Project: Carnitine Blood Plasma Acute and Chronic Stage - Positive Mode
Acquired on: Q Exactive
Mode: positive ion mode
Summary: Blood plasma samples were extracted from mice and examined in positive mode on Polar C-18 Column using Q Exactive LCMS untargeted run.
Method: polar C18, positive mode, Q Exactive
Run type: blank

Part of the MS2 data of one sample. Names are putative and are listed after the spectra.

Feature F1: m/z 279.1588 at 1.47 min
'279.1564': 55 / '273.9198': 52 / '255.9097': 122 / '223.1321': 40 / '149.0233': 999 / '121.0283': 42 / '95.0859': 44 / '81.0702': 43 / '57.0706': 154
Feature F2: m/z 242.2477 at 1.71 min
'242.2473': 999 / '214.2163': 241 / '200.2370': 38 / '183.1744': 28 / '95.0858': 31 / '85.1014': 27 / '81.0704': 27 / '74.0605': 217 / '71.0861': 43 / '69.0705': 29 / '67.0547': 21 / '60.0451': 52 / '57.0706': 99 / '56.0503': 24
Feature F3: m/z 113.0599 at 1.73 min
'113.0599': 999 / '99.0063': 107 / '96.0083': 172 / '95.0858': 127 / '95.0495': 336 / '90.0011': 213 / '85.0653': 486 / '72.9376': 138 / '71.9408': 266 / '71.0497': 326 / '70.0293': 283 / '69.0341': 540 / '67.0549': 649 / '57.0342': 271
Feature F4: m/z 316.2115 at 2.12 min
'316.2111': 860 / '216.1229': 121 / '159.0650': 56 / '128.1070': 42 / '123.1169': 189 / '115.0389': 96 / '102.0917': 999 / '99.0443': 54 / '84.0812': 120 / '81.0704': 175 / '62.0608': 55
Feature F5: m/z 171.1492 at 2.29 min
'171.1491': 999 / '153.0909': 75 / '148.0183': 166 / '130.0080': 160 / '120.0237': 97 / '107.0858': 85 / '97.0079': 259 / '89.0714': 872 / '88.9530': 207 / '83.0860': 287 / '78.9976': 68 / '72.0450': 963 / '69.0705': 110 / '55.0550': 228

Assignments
F1 (279.1588): Ion C16H23O4+, likely [M+H]+ of C16H22O4; structure open. Likely class: Benzene and substituted derivatives. (p = 1.00).
Structure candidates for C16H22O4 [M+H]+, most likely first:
Dibutyl phthalate, CCCCOC(=O)c1ccccc1C(=O)OCCCC: 0.30
Diisobutyl phthalate, CC(C)COC(=O)c1ccccc1C(=O)OCC(C)C: 0.09
Dibutyl terephthalate, CCCCOC(=O)c1ccc(C(=O)OCCCC)cc1: 0.09
bis(2-methylpropyl) benzene-1,4-dicarboxylate, CC(C)COC(=O)c1ccc(C(=O)OCC(C)C)cc1: 0.07
O=C1CCC2(CC1)OOC1(O2)C2CC3CC(C2)CC1C3: 0.04
other: 0.41
Assigned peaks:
57.0706 = C4H9+
81.0702 = C6H9+
95.0859 = C7H11+
121.0283 = C7H5O2+
149.0233 = C8H5O3+
279.1564 = precursor
F2 (242.2477): Ion C15H32NO+, likely [M+H]+ of C15H31NO; structure open.
Assigned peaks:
56.0503 = C3H6N+
57.0706 = C4H9+
60.0451 = C2H6NO+
67.0547 = C5H7+
69.0705 = C5H9+
71.0861 = C5H11+
74.0605 = C3H8NO+
81.0704 = C6H9+
85.1014 = C6H13+
95.0858 = C7H11+
183.1744 = C12H23O+
200.2370 = C13H30N+
214.2163 = C13H28NO+
242.2473 = precursor
F3 (113.0599): Ion formula C6H9O2+; adduct and structure open. (p = 0.98).
Assigned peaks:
57.0342 = C3H5O+
67.0549 = C5H7+
69.0341 = C4H5O+
71.0497 = C4H7O+
85.0653 = C5H9O+
95.0495 = C6H7O+
113.0599 = precursor
F4 (316.2115): Ion C16H30NO5+, likely [M+H]+ of C16H29NO5; structure open. (p = 0.88).
Structure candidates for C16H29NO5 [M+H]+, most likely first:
COC(=O)CCC(=O)OCCN1C(C)(C)CC(O)CC1(C)C: 0.11
CC1(C)CC(OC(=O)CCCC(=O)O)CC(C)(C)N1CCO (in silico): 0.03
COC(=O)CCC(=O)OC1CC(C)(C)N(CCO)C(C)(C)C1 (in silico): 0.03
other: 0.83
Assigned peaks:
62.0608 = C2H8NO+
81.0704 = C6H9+
84.0812 = C5H10N+
99.0443 = C5H7O2+
102.0917 = C5H12NO+
115.0389 = C5H7O3+
123.1169 = C9H15+
128.1070 = C7H14NO+
159.0650 = C7H11O4+
216.1229 = C10H18NO4+
316.2111 = precursor
F5 (171.1492): Ion C9H19N2O+, likely [M+H]+ of C9H18N2O; structure open.
Structure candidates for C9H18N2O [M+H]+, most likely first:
3-Cyclohexyl-1,1-dimethylurea, CN(C)C(=O)NC1CCCCC1: 0.24
other: 0.76
Assigned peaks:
55.0550 = C4H7+
69.0705 = C5H9+
72.0450 = C3H6NO+
83.0860 = C6H11+
89.0714 = C3H9N2O+
107.0858 = C8H11+
171.1491 = precursor
